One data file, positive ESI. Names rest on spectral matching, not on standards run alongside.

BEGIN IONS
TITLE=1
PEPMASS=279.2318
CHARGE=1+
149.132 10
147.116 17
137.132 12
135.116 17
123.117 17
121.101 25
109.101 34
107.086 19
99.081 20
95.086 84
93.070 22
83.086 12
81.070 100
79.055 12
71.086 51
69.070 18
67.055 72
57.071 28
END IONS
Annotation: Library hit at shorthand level: FA 18:2;O | C18H32O3 | [M+H-H2O]+. (fatty acid). It comes off at 4.7 min.
Annotated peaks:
  m/z 57.071 C4H9+
  m/z 67.055 C5H7+
  m/z 69.070 C5H9+
  m/z 71.086 C5H11+
  m/z 79.055 C6H7+
  m/z 81.070 C6H9+ (loss of C12H22O2)
  m/z 83.086 C6H11+ (loss of C12H20O2)
  m/z 93.070 C7H9+ (loss of C11H22O2)
  m/z 95.086 C7H11+ (loss of C11H20O2)
  m/z 99.081 C6H11O+ (loss of C12H20O)
  m/z 107.086 C8H11+ (loss of C10H20O2)
  m/z 109.101 C8H13+ (loss of C10H18O2)
  m/z 121.101 C9H13+ (loss of C9H18O2)
  m/z 123.117 C9H15+ (loss of C9H16O2)
  m/z 135.116 C10H15+ (loss of C8H16O2)
  m/z 137.132 C10H17+ (loss of C8H14O2)
  m/z 147.116 C11H15+ (loss of C7H16O2)
  m/z 149.132 C11H17+ (loss of C7H14O2)

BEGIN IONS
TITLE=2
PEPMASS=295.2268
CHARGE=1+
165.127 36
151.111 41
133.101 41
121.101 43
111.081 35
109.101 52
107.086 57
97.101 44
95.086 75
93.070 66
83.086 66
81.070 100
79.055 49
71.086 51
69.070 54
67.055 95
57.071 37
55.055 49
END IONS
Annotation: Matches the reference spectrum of FA 18:3;O: C18H30O3, ion [M+H]+. Class: fatty acid. It comes off at 4.8 min.
Annotated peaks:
  m/z 55.055 C4H7+
  m/z 57.071 C4H9+
  m/z 67.055 C5H7+
  m/z 69.070 C5H9+
  m/z 71.086 C5H11+
  m/z 79.055 C6H7+
  m/z 81.070 C6H9+
  m/z 83.086 C6H11+
  m/z 93.070 C7H9+
  m/z 95.086 C7H11+
  m/z 97.101 C7H13+ (loss of C11H18O3)
  m/z 107.086 C8H11+ (loss of C10H20O3)
  m/z 109.101 C8H13+ (loss of C10H18O3)
  m/z 121.101 C9H13+ (loss of C9H18O3)
  m/z 133.101 C10H13+ (loss of C8H18O3)
  m/z 151.111 C10H15O+ (loss of C8H16O2)
  m/z 165.127 C11H17O+ (loss of C7H14O2)

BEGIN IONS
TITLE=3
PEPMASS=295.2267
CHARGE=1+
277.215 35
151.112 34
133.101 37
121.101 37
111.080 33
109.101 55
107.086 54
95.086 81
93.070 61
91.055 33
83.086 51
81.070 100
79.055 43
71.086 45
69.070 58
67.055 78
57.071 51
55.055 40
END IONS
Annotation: FA 18:3;O, C18H30O3, [M+H]+ (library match). Class: fatty acid. It comes off at 4.8 min.
Annotated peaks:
  m/z 55.055 C4H7+
  m/z 57.071 C4H9+
  m/z 67.055 C5H7+
  m/z 69.070 C5H9+
  m/z 71.086 C5H11+
  m/z 79.055 C6H7+
  m/z 81.070 C6H9+
  m/z 83.086 C6H11+
  m/z 91.055 C7H7+
  m/z 93.070 C7H9+
  m/z 95.086 C7H11+
  m/z 107.086 C8H11+ (loss of C10H20O3)
  m/z 109.101 C8H13+ (loss of C10H18O3)
  m/z 121.101 C9H13+ (loss of C9H18O3)
  m/z 133.101 C10H13+ (loss of C8H18O3)
  m/z 151.112 C10H15O+ (loss of C8H16O2)
  m/z 277.215 C18H29O2+ (loss of H2O)

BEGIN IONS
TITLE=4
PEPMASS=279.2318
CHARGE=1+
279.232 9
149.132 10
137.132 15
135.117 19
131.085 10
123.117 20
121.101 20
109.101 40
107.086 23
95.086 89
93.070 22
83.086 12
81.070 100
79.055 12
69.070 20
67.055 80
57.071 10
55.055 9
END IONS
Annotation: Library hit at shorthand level: FA 18:2;O | C18H32O3 | [M+H-H2O]+. (fatty acid). It comes off at 4.9 min.
Annotated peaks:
  m/z 55.055 C4H7+
  m/z 57.071 C4H9+
  m/z 67.055 C5H7+
  m/z 69.070 C5H9+
  m/z 79.055 C6H7+
  m/z 81.070 C6H9+ (loss of C12H22O2)
  m/z 83.086 C6H11+ (loss of C12H20O2)
  m/z 93.070 C7H9+ (loss of C11H22O2)
  m/z 95.086 C7H11+ (loss of C11H20O2)
  m/z 107.086 C8H11+ (loss of C10H20O2)
  m/z 109.101 C8H13+ (loss of C10H18O2)
  m/z 121.101 C9H13+ (loss of C9H18O2)
  m/z 123.117 C9H15+ (loss of C9H16O2)
  m/z 131.085 C10H11+ (loss of C8H20O2)
  m/z 135.117 C10H15+ (loss of C8H16O2)
  m/z 137.132 C10H17+ (loss of C8H14O2)
  m/z 149.132 C11H17+ (loss of C7H14O2)
  m/z 279.232 precursor

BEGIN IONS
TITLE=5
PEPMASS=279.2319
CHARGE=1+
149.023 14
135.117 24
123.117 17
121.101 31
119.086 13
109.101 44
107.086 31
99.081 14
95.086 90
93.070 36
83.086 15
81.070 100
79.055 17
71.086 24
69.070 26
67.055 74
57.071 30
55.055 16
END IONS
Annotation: Lipid FA 18:2;O (C18H32O3, [M+H-H2O]+), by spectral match. Belongs to fatty acid. It comes off at 4.9 min.
Annotated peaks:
  m/z 55.055 C4H7+
  m/z 57.071 C4H9+
  m/z 67.055 C5H7+
  m/z 69.070 C5H9+
  m/z 71.086 C5H11+
  m/z 79.055 C6H7+
  m/z 81.070 C6H9+ (loss of C12H22O2)
  m/z 83.086 C6H11+ (loss of C12H20O2)
  m/z 93.070 C7H9+ (loss of C11H22O2)
  m/z 95.086 C7H11+ (loss of C11H20O2)
  m/z 99.081 C6H11O+ (loss of C12H20O)
  m/z 107.086 C8H11+ (loss of C10H20O2)
  m/z 109.101 C8H13+ (loss of C10H18O2)
  m/z 119.086 C9H11+ (loss of C9H20O2)
  m/z 121.101 C9H13+ (loss of C9H18O2)
  m/z 123.117 C9H15+ (loss of C9H16O2)
  m/z 135.117 C10H15+ (loss of C8H16O2)

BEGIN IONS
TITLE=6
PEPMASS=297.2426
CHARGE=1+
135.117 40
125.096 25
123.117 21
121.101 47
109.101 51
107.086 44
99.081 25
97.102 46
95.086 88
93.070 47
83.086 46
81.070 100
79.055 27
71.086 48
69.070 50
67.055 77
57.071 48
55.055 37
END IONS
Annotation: C18H32O3, seen as [M+H]+: FA 18:2;O. Belongs to fatty acid. It comes off at 5.0 min.
Annotated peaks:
  m/z 55.055 C4H7+
  m/z 57.071 C4H9+
  m/z 67.055 C5H7+
  m/z 69.070 C5H9+
  m/z 71.086 C5H11+
  m/z 79.055 C6H7+
  m/z 81.070 C6H9+
  m/z 83.086 C6H11+
  m/z 93.070 C7H9+
  m/z 95.086 C7H11+
  m/z 97.102 C7H13+
  m/z 99.081 C6H11O+ (loss of C12H22O2)
  m/z 107.086 C8H11+ (loss of C10H22O3)
  m/z 109.101 C8H13+ (loss of C10H20O3)
  m/z 121.101 C9H13+ (loss of C9H20O3)
  m/z 123.117 C9H15+ (loss of C9H18O3)
  m/z 125.096 C8H13O+ (loss of C10H20O2)
  m/z 135.117 C10H15+ (loss of C8H18O3)

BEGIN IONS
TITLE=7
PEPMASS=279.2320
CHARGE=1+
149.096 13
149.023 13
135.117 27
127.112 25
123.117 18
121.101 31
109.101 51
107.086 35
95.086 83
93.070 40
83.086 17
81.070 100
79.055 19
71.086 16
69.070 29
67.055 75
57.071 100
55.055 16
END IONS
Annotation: C18H32O3, seen as [M+H-H2O]+: FA 18:2;O. (fatty acid). It comes off at 5.0 min.
Annotated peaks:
  m/z 55.055 C4H7+
  m/z 57.071 C4H9+
  m/z 67.055 C5H7+
  m/z 69.070 C5H9+
  m/z 71.086 C5H11+
  m/z 79.055 C6H7+
  m/z 81.070 C6H9+ (loss of C12H22O2)
  m/z 83.086 C6H11+ (loss of C12H20O2)
  m/z 93.070 C7H9+ (loss of C11H22O2)
  m/z 95.086 C7H11+ (loss of C11H20O2)
  m/z 107.086 C8H11+ (loss of C10H20O2)
  m/z 109.101 C8H13+ (loss of C10H18O2)
  m/z 121.101 C9H13+ (loss of C9H18O2)
  m/z 123.117 C9H15+ (loss of C9H16O2)
  m/z 135.117 C10H15+ (loss of C8H16O2)
  m/z 149.096 C10H13O+ (loss of C8H18O)

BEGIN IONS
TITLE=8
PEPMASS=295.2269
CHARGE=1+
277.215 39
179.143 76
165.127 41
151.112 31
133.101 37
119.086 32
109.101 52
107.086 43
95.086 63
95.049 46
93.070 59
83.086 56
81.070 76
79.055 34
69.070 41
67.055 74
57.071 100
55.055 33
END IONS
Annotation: FA 18:3;O, C18H30O3, [M+H]+ (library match). The places of the oxygens and of any double bond are not determined. (fatty acid). It comes off at 5.0 min.
Annotated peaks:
  m/z 55.055 C4H7+
  m/z 57.071 C4H9+
  m/z 67.055 C5H7+
  m/z 69.070 C5H9+
  m/z 79.055 C6H7+
  m/z 81.070 C6H9+
  m/z 83.086 C6H11+
  m/z 93.070 C7H9+
  m/z 95.049 C6H7O+
  m/z 95.086 C7H11+
  m/z 107.086 C8H11+ (loss of C10H20O3)
  m/z 109.101 C8H13+ (loss of C10H18O3)
  m/z 119.086 C9H11+ (loss of C9H20O3)
  m/z 133.101 C10H13+ (loss of C8H18O3)
  m/z 151.112 C10H15O+ (loss of C8H16O2)
  m/z 165.127 C11H17O+ (loss of C7H14O2)
  m/z 179.143 C12H19O+ (loss of C6H12O2)
  m/z 277.215 C18H29O2+ (loss of H2O)

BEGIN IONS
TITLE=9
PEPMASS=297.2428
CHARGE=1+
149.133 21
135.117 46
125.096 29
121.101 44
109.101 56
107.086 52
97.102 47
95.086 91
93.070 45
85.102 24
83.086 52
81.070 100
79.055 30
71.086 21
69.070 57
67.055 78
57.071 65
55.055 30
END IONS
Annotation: [M+H]+ of FA 18:2;O, C18H32O3; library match, given at the level the spectrum supports. Only the carbons, unsaturation and extra oxygens of the chain are known. Class: fatty acid. It comes off at 5.0 min.
Annotated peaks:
  m/z 55.055 C4H7+
  m/z 57.071 C4H9+
  m/z 67.055 C5H7+
  m/z 69.070 C5H9+
  m/z 71.086 C5H11+
  m/z 79.055 C6H7+
  m/z 81.070 C6H9+
  m/z 83.086 C6H11+
  m/z 85.102 C6H13+
  m/z 93.070 C7H9+
  m/z 95.086 C7H11+
  m/z 97.102 C7H13+
  m/z 107.086 C8H11+ (loss of C10H22O3)
  m/z 109.101 C8H13+ (loss of C10H20O3)
  m/z 121.101 C9H13+ (loss of C9H20O3)
  m/z 125.096 C8H13O+ (loss of C10H20O2)
  m/z 135.117 C10H15+ (loss of C8H18O3)
  m/z 149.133 C11H17+ (loss of C7H16O3)

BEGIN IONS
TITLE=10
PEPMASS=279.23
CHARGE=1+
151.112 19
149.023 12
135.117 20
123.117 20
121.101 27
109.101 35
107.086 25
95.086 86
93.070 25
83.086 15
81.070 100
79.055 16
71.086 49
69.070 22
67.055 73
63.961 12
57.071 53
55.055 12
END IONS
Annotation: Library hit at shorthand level: FA 18:2;O | C18H32O3 | [M+H-H2O]+. (fatty acid). It comes off at 5.1 min.
Annotated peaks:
  m/z 55.055 C4H7+
  m/z 57.071 C4H9+
  m/z 67.055 C5H7+
  m/z 69.070 C5H9+
  m/z 71.086 C5H11+
  m/z 79.055 C6H7+
  m/z 81.070 C6H9+ (loss of C12H22O2)
  m/z 83.086 C6H11+ (loss of C12H20O2)
  m/z 93.070 C7H9+ (loss of C11H22O2)
  m/z 95.086 C7H11+ (loss of C11H20O2)
  m/z 107.086 C8H11+ (loss of C10H20O2)
  m/z 109.101 C8H13+ (loss of C10H18O2)
  m/z 121.101 C9H13+ (loss of C9H18O2)
  m/z 123.117 C9H15+ (loss of C9H16O2)
  m/z 135.117 C10H15+ (loss of C8H16O2)

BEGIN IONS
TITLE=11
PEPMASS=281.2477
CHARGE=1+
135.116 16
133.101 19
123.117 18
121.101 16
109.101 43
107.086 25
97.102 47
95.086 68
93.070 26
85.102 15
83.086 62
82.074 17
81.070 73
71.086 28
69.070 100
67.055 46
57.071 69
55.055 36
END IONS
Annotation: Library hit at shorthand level: FA 18:2 | C18H32O2 | [M+H]+. Belongs to fatty acid. It comes off at 5.1 min.
Annotated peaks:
  m/z 55.055 C4H7+
  m/z 57.071 C4H9+
  m/z 67.055 C5H7+
  m/z 69.070 C5H9+
  m/z 71.086 C5H11+
  m/z 81.070 C6H9+
  m/z 83.086 C6H11+ (loss of C12H22O2)
  m/z 93.070 C7H9+ (loss of C11H24O2)
  m/z 95.086 C7H11+ (loss of C11H22O2)
  m/z 97.102 C7H13+ (loss of C11H20O2)
  m/z 107.086 C8H11+ (loss of C10H22O2)
  m/z 109.101 C8H13+ (loss of C10H20O2)
  m/z 121.101 C9H13+ (loss of C9H20O2)
  m/z 123.117 C9H15+ (loss of C9H18O2)
  m/z 133.101 C10H13+ (loss of C8H20O2)
  m/z 135.116 C10H15+ (loss of C8H18O2)

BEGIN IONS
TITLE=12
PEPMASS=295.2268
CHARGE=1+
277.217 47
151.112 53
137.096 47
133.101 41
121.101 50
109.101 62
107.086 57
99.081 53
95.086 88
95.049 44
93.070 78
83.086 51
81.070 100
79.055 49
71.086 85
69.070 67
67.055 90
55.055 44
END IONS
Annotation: C18H30O3, seen as [M+H]+: FA 18:3;O. Class: fatty acid. It comes off at 5.1 min.
Annotated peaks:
  m/z 55.055 C4H7+
  m/z 67.055 C5H7+
  m/z 69.070 C5H9+
  m/z 71.086 C5H11+
  m/z 79.055 C6H7+
  m/z 81.070 C6H9+
  m/z 83.086 C6H11+
  m/z 93.070 C7H9+
  m/z 95.049 C6H7O+
  m/z 95.086 C7H11+
  m/z 99.081 C6H11O+ (loss of C12H20O2)
  m/z 107.086 C8H11+ (loss of C10H20O3)
  m/z 109.101 C8H13+ (loss of C10H18O3)
  m/z 121.101 C9H13+ (loss of C9H18O3)
  m/z 133.101 C10H13+ (loss of C8H18O3)
  m/z 137.096 C9H13O+ (loss of C9H18O2)
  m/z 151.112 C10H15O+ (loss of C8H16O2)
  m/z 277.217 C18H29O2+ (loss of H2O)

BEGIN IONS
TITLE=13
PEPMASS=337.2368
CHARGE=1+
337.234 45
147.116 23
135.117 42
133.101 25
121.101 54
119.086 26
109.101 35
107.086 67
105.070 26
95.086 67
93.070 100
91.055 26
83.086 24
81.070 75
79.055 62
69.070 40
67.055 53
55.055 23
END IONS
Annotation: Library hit: Prostaglandin H1; C20H34O5; [M+H-H2O]+; CCCCCC(O)C=CC1C2CC(OO2)C1CCCCCCC(=O)O. Belongs to Fatty Acyls. It comes off at 5.1 min.
Annotated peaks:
  m/z 55.055 C4H7+
  m/z 67.055 C5H7+
  m/z 69.070 C5H9+
  m/z 79.055 C6H7+
  m/z 81.070 C6H9+
  m/z 83.086 C6H11+
  m/z 91.055 C7H7+
  m/z 93.070 C7H9+
  m/z 95.086 C7H11+
  m/z 105.070 C8H9+
  m/z 107.086 C8H11+
  m/z 109.101 C8H13+
  m/z 119.086 C9H11+
  m/z 121.101 C9H13+
  m/z 133.101 C10H13+
  m/z 135.117 C10H15+
  m/z 337.234 precursor

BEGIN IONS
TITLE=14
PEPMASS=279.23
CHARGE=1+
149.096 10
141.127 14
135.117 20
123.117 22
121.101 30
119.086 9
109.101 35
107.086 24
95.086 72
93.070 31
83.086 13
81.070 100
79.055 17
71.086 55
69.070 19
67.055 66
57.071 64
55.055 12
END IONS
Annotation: [M+H-2H2O]+, C18H34O4, C(CCCCCCC)C1OC1C(O)CCCCCCC(=O)O, 8-hydroxy-8-(3-octyloxiran-2-yl)octanoic acid [level 2]. (Hydroxy acids and derivatives). It comes off at 5.1 min.
Annotated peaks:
  m/z 55.055 C4H7+
  m/z 57.071 C4H9+
  m/z 67.055 C5H7+
  m/z 69.070 C5H9+
  m/z 71.086 C5H11+
  m/z 79.055 C6H7+
  m/z 81.070 C6H9+ (loss of C12H22O2)
  m/z 83.086 C6H11+ (loss of C12H20O2)
  m/z 93.070 C7H9+ (loss of C11H22O2)
  m/z 95.086 C7H11+ (loss of C11H20O2)
  m/z 107.086 C8H11+ (loss of C10H20O2)
  m/z 109.101 C8H13+ (loss of C10H18O2)
  m/z 119.086 C9H11+ (loss of C9H20O2)
  m/z 121.101 C9H13+ (loss of C9H18O2)
  m/z 123.117 C9H15+ (loss of C9H16O2)
  m/z 135.117 C10H15+ (loss of C8H16O2)
  m/z 141.127 C9H17O+ (loss of C9H14O)
  m/z 149.096 C10H13O+ (loss of C8H18O)

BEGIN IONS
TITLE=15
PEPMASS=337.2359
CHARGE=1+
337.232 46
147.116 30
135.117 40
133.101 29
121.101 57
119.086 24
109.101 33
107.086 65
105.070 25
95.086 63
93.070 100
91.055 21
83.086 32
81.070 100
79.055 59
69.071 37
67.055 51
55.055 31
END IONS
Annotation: C20H34O5, seen as [M+H-H2O]+. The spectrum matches Prostaglandin H1, C12CC(OO1)C(C=CC(O)CCCCC)C2CCCCCCC(=O)O (MSI level 2). (Lipids and lipid-like molecules > Fatty Acyls). It comes off at 5.2 min.
Annotated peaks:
  m/z 55.055 C4H7+
  m/z 67.055 C5H7+
  m/z 69.071 C5H9+
  m/z 79.055 C6H7+
  m/z 81.070 C6H9+
  m/z 83.086 C6H11+
  m/z 91.055 C7H7+
  m/z 93.070 C7H9+
  m/z 95.086 C7H11+
  m/z 105.070 C8H9+
  m/z 107.086 C8H11+
  m/z 109.101 C8H13+
  m/z 119.086 C9H11+
  m/z 121.101 C9H13+
  m/z 133.101 C10H13+
  m/z 135.117 C10H15+
  m/z 147.116 C11H15+ (loss of C9H18O4)

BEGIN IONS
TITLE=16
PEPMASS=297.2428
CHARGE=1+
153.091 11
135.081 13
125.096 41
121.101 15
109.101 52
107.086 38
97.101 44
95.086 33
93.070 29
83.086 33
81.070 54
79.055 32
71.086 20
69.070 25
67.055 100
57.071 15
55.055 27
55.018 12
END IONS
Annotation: Lipid FA 18:2;O (C18H32O3, [M+H]+), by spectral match. (fatty acid). It comes off at 5.2 min.
Annotated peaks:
  m/z 55.055 C4H7+
  m/z 57.071 C4H9+
  m/z 67.055 C5H7+
  m/z 69.070 C5H9+
  m/z 71.086 C5H11+
  m/z 79.055 C6H7+
  m/z 81.070 C6H9+
  m/z 83.086 C6H11+
  m/z 93.070 C7H9+
  m/z 95.086 C7H11+
  m/z 97.101 C7H13+
  m/z 107.086 C8H11+ (loss of C10H22O3)
  m/z 109.101 C8H13+ (loss of C10H20O3)
  m/z 121.101 C9H13+ (loss of C9H20O3)
  m/z 125.096 C8H13O+ (loss of C10H20O2)
  m/z 135.081 C9H11O+ (loss of C9H22O2)

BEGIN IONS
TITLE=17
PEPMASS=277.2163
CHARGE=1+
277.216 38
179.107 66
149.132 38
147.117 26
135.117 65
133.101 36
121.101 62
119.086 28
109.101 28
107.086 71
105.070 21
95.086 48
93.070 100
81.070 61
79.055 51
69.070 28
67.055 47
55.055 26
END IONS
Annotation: FA 18:4, C18H28O2, [M+H]+ (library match). Class: fatty acid. It comes off at 5.2 min.
Annotated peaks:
  m/z 55.055 C4H7+
  m/z 67.055 C5H7+
  m/z 69.070 C5H9+
  m/z 79.055 C6H7+ (loss of C12H22O2)
  m/z 81.070 C6H9+ (loss of C12H20O2)
  m/z 93.070 C7H9+ (loss of C11H20O2)
  m/z 95.086 C7H11+ (loss of C11H18O2)
  m/z 105.070 C8H9+ (loss of C10H20O2)
  m/z 107.086 C8H11+ (loss of C10H18O2)
  m/z 109.101 C8H13+ (loss of C10H16O2)
  m/z 119.086 C9H11+ (loss of C9H18O2)
  m/z 121.101 C9H13+ (loss of C9H16O2)
  m/z 133.101 C10H13+ (loss of C8H16O2)
  m/z 135.117 C10H15+ (loss of C8H14O2)
  m/z 147.117 C11H15+ (loss of C7H14O2)
  m/z 149.132 C11H17+ (loss of C7H12O2)
  m/z 277.216 precursor

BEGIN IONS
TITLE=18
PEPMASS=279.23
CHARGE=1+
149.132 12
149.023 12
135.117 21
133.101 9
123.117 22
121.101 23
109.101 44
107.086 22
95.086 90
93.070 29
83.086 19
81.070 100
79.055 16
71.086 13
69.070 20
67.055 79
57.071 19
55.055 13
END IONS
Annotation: C18H32O3, seen as [M+H-H2O]+: FA 18:2;O. Class: fatty acid. It comes off at 5.2 min.
Annotated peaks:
  m/z 55.055 C4H7+
  m/z 57.071 C4H9+
  m/z 67.055 C5H7+
  m/z 69.070 C5H9+
  m/z 71.086 C5H11+
  m/z 79.055 C6H7+
  m/z 81.070 C6H9+ (loss of C12H22O2)
  m/z 83.086 C6H11+ (loss of C12H20O2)
  m/z 93.070 C7H9+ (loss of C11H22O2)
  m/z 95.086 C7H11+ (loss of C11H20O2)
  m/z 107.086 C8H11+ (loss of C10H20O2)
  m/z 109.101 C8H13+ (loss of C10H18O2)
  m/z 121.101 C9H13+ (loss of C9H18O2)
  m/z 123.117 C9H15+ (loss of C9H16O2)
  m/z 133.101 C10H13+ (loss of C8H18O2)
  m/z 135.117 C10H15+ (loss of C8H16O2)
  m/z 149.132 C11H17+ (loss of C7H14O2)

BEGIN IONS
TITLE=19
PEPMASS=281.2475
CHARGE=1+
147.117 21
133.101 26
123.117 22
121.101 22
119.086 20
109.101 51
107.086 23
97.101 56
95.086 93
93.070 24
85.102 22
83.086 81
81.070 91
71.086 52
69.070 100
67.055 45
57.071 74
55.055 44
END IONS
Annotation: C18H32O2, seen as [M+H]+: FA 18:2. Compound class: fatty acid. It comes off at 5.2 min.
Annotated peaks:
  m/z 55.055 C4H7+
  m/z 57.071 C4H9+
  m/z 67.055 C5H7+
  m/z 69.070 C5H9+
  m/z 71.086 C5H11+
  m/z 81.070 C6H9+
  m/z 83.086 C6H11+ (loss of C12H22O2)
  m/z 93.070 C7H9+ (loss of C11H24O2)
  m/z 95.086 C7H11+ (loss of C11H22O2)
  m/z 97.101 C7H13+ (loss of C11H20O2)
  m/z 107.086 C8H11+ (loss of C10H22O2)
  m/z 109.101 C8H13+ (loss of C10H20O2)
  m/z 119.086 C9H11+ (loss of C9H22O2)
  m/z 121.101 C9H13+ (loss of C9H20O2)
  m/z 123.117 C9H15+ (loss of C9H18O2)
  m/z 133.101 C10H13+ (loss of C8H20O2)
  m/z 147.117 C11H15+ (loss of C7H18O2)

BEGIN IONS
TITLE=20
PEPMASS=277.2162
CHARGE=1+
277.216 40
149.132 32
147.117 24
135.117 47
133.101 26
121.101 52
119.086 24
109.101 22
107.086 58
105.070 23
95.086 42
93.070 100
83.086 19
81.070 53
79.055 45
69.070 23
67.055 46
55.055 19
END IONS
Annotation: Lipid FA 18:4 (C18H28O2, [M+H]+), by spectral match. Belongs to fatty acid. It comes off at 5.2 min.
Annotated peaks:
  m/z 55.055 C4H7+
  m/z 67.055 C5H7+
  m/z 69.070 C5H9+
  m/z 79.055 C6H7+ (loss of C12H22O2)
  m/z 81.070 C6H9+ (loss of C12H20O2)
  m/z 83.086 C6H11+ (loss of C12H18O2)
  m/z 93.070 C7H9+ (loss of C11H20O2)
  m/z 95.086 C7H11+ (loss of C11H18O2)
  m/z 105.070 C8H9+ (loss of C10H20O2)
  m/z 107.086 C8H11+ (loss of C10H18O2)
  m/z 109.101 C8H13+ (loss of C10H16O2)
  m/z 119.086 C9H11+ (loss of C9H18O2)
  m/z 121.101 C9H13+ (loss of C9H16O2)
  m/z 133.101 C10H13+ (loss of C8H16O2)
  m/z 135.117 C10H15+ (loss of C8H14O2)
  m/z 147.117 C11H15+ (loss of C7H14O2)
  m/z 149.132 C11H17+ (loss of C7H12O2)
  m/z 277.216 precursor

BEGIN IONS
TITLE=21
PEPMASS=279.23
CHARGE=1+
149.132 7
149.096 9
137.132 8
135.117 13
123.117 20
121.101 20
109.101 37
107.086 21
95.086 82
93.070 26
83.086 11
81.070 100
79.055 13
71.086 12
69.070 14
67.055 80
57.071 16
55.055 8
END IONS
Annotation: FA 18:2;O, C18H32O3, [M+H-H2O]+ (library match). Class: fatty acid. It comes off at 5.2 min.
Annotated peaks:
  m/z 55.055 C4H7+
  m/z 57.071 C4H9+
  m/z 67.055 C5H7+
  m/z 69.070 C5H9+
  m/z 71.086 C5H11+
  m/z 79.055 C6H7+
  m/z 81.070 C6H9+ (loss of C12H22O2)
  m/z 83.086 C6H11+ (loss of C12H20O2)
  m/z 93.070 C7H9+ (loss of C11H22O2)
  m/z 95.086 C7H11+ (loss of C11H20O2)
  m/z 107.086 C8H11+ (loss of C10H20O2)
  m/z 109.101 C8H13+ (loss of C10H18O2)
  m/z 121.101 C9H13+ (loss of C9H18O2)
  m/z 123.117 C9H15+ (loss of C9H16O2)
  m/z 135.117 C10H15+ (loss of C8H16O2)
  m/z 137.132 C10H17+ (loss of C8H14O2)
  m/z 149.096 C10H13O+ (loss of C8H18O)
  m/z 149.132 C11H17+ (loss of C7H14O2)

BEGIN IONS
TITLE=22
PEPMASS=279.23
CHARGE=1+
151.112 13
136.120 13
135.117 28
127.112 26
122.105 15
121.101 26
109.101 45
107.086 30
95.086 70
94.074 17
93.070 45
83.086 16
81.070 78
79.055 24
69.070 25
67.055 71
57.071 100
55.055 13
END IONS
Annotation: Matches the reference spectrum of FA 18:2;O: C18H32O3, ion [M+H-H2O]+. Class: fatty acid. It comes off at 5.3 min.
Annotated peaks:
  m/z 55.055 C4H7+
  m/z 57.071 C4H9+
  m/z 67.055 C5H7+
  m/z 69.070 C5H9+
  m/z 79.055 C6H7+
  m/z 81.070 C6H9+ (loss of C12H22O2)
  m/z 83.086 C6H11+ (loss of C12H20O2)
  m/z 93.070 C7H9+ (loss of C11H22O2)
  m/z 95.086 C7H11+ (loss of C11H20O2)
  m/z 107.086 C8H11+ (loss of C10H20O2)
  m/z 109.101 C8H13+ (loss of C10H18O2)
  m/z 121.101 C9H13+ (loss of C9H18O2)
  m/z 135.117 C10H15+ (loss of C8H16O2)

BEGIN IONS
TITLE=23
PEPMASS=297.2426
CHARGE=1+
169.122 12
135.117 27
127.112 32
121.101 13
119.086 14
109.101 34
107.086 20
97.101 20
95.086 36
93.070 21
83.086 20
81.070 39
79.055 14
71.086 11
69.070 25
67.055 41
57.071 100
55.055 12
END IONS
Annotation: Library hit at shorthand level: FA 18:2;O | C18H32O3 | [M+H]+. (fatty acid). It comes off at 5.3 min.
Annotated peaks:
  m/z 55.055 C4H7+
  m/z 57.071 C4H9+
  m/z 67.055 C5H7+
  m/z 69.070 C5H9+
  m/z 71.086 C5H11+
  m/z 79.055 C6H7+
  m/z 81.070 C6H9+
  m/z 83.086 C6H11+
  m/z 93.070 C7H9+
  m/z 95.086 C7H11+
  m/z 97.101 C7H13+
  m/z 107.086 C8H11+ (loss of C10H22O3)
  m/z 109.101 C8H13+ (loss of C10H20O3)
  m/z 119.086 C9H11+ (loss of C9H22O3)
  m/z 121.101 C9H13+ (loss of C9H20O3)
  m/z 127.112 C8H15O+ (loss of C10H18O2)
  m/z 135.117 C10H15+ (loss of C8H18O3)

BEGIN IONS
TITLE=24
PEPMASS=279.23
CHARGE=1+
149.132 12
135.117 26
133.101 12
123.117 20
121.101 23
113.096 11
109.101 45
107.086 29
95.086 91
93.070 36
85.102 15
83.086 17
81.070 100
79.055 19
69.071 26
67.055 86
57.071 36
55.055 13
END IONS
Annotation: Lipid FA 18:2;O (C18H32O3, [M+H-H2O]+), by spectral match. Class: fatty acid. It comes off at 5.4 min.
Annotated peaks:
  m/z 55.055 C4H7+
  m/z 57.071 C4H9+
  m/z 67.055 C5H7+
  m/z 69.071 C5H9+
  m/z 79.055 C6H7+
  m/z 81.070 C6H9+ (loss of C12H22O2)
  m/z 83.086 C6H11+ (loss of C12H20O2)
  m/z 85.102 C6H13+ (loss of C12H18O2)
  m/z 93.070 C7H9+ (loss of C11H22O2)
  m/z 95.086 C7H11+ (loss of C11H20O2)
  m/z 107.086 C8H11+ (loss of C10H20O2)
  m/z 109.101 C8H13+ (loss of C10H18O2)
  m/z 113.096 C7H13O+ (loss of C11H18O)
  m/z 121.101 C9H13+ (loss of C9H18O2)
  m/z 123.117 C9H15+ (loss of C9H16O2)
  m/z 133.101 C10H13+ (loss of C8H18O2)
  m/z 135.117 C10H15+ (loss of C8H16O2)
  m/z 149.132 C11H17+ (loss of C7H14O2)

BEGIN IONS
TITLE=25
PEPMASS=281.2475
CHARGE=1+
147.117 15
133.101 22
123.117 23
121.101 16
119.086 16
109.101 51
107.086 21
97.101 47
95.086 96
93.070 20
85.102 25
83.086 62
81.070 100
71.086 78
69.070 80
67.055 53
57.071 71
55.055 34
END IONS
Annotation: Lipid FA 18:2 (C18H32O2, [M+H]+), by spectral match. Compound class: fatty acid. It comes off at 5.4 min.
Annotated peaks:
  m/z 55.055 C4H7+
  m/z 57.071 C4H9+
  m/z 67.055 C5H7+
  m/z 69.070 C5H9+
  m/z 71.086 C5H11+
  m/z 81.070 C6H9+
  m/z 83.086 C6H11+ (loss of C12H22O2)
  m/z 93.070 C7H9+ (loss of C11H24O2)
  m/z 95.086 C7H11+ (loss of C11H22O2)
  m/z 97.101 C7H13+ (loss of C11H20O2)
  m/z 107.086 C8H11+ (loss of C10H22O2)
  m/z 109.101 C8H13+ (loss of C10H20O2)
  m/z 119.086 C9H11+ (loss of C9H22O2)
  m/z 121.101 C9H13+ (loss of C9H20O2)
  m/z 123.117 C9H15+ (loss of C9H18O2)
  m/z 133.101 C10H13+ (loss of C8H20O2)
  m/z 147.117 C11H15+ (loss of C7H18O2)

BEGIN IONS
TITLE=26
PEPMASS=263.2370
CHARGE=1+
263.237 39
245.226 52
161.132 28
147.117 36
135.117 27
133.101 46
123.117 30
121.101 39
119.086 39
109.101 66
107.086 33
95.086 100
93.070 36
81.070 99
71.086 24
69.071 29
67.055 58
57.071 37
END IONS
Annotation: Neutral formula C18H30O ([M+H]+); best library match 2,4,6-Tri-tert-butylphenol, SMILES CC(C)(C)c1cc(C(C)(C)C)c(O)c(C(C)(C)C)c1. (Benzenoids > Benzene and substituted derivatives). It comes off at 5.4 min.
Annotated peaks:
  m/z 57.071 C4H9+
  m/z 67.055 C5H7+ (loss of C13H24O)
  m/z 69.071 C5H9+ (loss of C13H22O)
  m/z 81.070 C6H9+ (loss of C12H22O)
  m/z 93.070 C7H9+ (loss of C11H22O)
  m/z 95.086 C7H11+ (loss of C11H20O)
  m/z 107.086 C8H11+ (loss of C10H20O)
  m/z 109.101 C8H13+ (loss of C10H18O)
  m/z 119.086 C9H11+ (loss of C9H20O)
  m/z 121.101 C9H13+ (loss of C9H18O)
  m/z 123.117 C9H15+ (loss of C9H16O)
  m/z 133.101 C10H13+ (loss of C8H18O)
  m/z 135.117 C10H15+ (loss of C8H16O)
  m/z 147.117 C11H15+ (loss of C7H16O)
  m/z 161.132 C12H17+ (loss of C6H14O)
  m/z 245.226 C18H29+ (loss of H2O)
  m/z 263.237 precursor

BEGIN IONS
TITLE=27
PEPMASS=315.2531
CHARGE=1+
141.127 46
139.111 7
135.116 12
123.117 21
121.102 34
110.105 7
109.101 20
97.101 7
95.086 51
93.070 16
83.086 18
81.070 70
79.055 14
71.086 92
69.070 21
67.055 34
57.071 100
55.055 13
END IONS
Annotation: Level 3: C18H34O4 | [M+H]+ | 8-hydroxy-8-(3-octyloxiran-2-yl)octanoic acid or isomer | CCCCCCCCC1OC1C(O)CCCCCCC(=O)O. Class: Organic acids and derivatives / Hydroxy acids and derivatives. It comes off at 5.4 min.
Annotated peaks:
  m/z 55.055 C4H7+
  m/z 57.071 C4H9+
  m/z 67.055 C5H7+
  m/z 69.070 C5H9+
  m/z 71.086 C5H11+
  m/z 81.070 C6H9+
  m/z 83.086 C6H11+
  m/z 93.070 C7H9+
  m/z 95.086 C7H11+
  m/z 109.101 C8H13+
  m/z 121.102 C9H13+ (loss of C9H22O4)
  m/z 123.117 C9H15+ (loss of C9H20O4)
  m/z 135.116 C10H15+ (loss of C8H20O4)
  m/z 141.127 C9H17O+ (loss of C9H18O3)

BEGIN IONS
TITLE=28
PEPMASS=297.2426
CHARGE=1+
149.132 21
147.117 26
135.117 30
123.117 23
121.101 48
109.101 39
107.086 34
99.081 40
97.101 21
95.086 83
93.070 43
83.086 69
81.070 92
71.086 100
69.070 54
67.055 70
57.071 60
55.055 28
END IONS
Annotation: [M+H]+ of FA 18:2;O, C18H32O3; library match, given at the level the spectrum supports. Belongs to fatty acid. It comes off at 5.5 min.
Annotated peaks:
  m/z 55.055 C4H7+
  m/z 57.071 C4H9+
  m/z 67.055 C5H7+
  m/z 69.070 C5H9+
  m/z 71.086 C5H11+
  m/z 81.070 C6H9+
  m/z 83.086 C6H11+
  m/z 93.070 C7H9+
  m/z 95.086 C7H11+
  m/z 97.101 C7H13+
  m/z 99.081 C6H11O+ (loss of C12H22O2)
  m/z 107.086 C8H11+ (loss of C10H22O3)
  m/z 109.101 C8H13+ (loss of C10H20O3)
  m/z 121.101 C9H13+ (loss of C9H20O3)
  m/z 123.117 C9H15+ (loss of C9H18O3)
  m/z 135.117 C10H15+ (loss of C8H18O3)
  m/z 147.117 C11H15+ (loss of C7H18O3)
  m/z 149.132 C11H17+ (loss of C7H16O3)

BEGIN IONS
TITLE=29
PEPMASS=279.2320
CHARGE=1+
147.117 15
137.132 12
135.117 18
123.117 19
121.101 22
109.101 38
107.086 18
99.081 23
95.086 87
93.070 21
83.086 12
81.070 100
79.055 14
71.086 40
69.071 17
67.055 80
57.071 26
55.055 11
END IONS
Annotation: Lipid FA 18:2;O (C18H32O3, [M+H-H2O]+), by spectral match. Compound class: fatty acid. It comes off at 5.5 min.
Annotated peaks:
  m/z 55.055 C4H7+
  m/z 57.071 C4H9+
  m/z 67.055 C5H7+
  m/z 69.071 C5H9+
  m/z 71.086 C5H11+
  m/z 79.055 C6H7+
  m/z 81.070 C6H9+ (loss of C12H22O2)
  m/z 83.086 C6H11+ (loss of C12H20O2)
  m/z 93.070 C7H9+ (loss of C11H22O2)
  m/z 95.086 C7H11+ (loss of C11H20O2)
  m/z 99.081 C6H11O+ (loss of C12H20O)
  m/z 107.086 C8H11+ (loss of C10H20O2)
  m/z 109.101 C8H13+ (loss of C10H18O2)
  m/z 121.101 C9H13+ (loss of C9H18O2)
  m/z 123.117 C9H15+ (loss of C9H16O2)
  m/z 135.117 C10H15+ (loss of C8H16O2)
  m/z 137.132 C10H17+ (loss of C8H14O2)
  m/z 147.117 C11H15+ (loss of C7H16O2)

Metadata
Species: Euphorbiaceae
Instrument: Q-Exactive Plus
Study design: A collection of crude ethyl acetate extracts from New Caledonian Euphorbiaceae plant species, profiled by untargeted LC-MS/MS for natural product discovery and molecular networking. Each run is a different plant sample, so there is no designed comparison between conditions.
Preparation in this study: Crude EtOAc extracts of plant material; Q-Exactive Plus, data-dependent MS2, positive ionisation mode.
Extract: ethyl acetate
Setting: New Caledonia
Method: Q-Exactive Plus, ddMS2, positive mode
Material: plant crude extract
Study: New Caledonian Euphorbiaceae part1
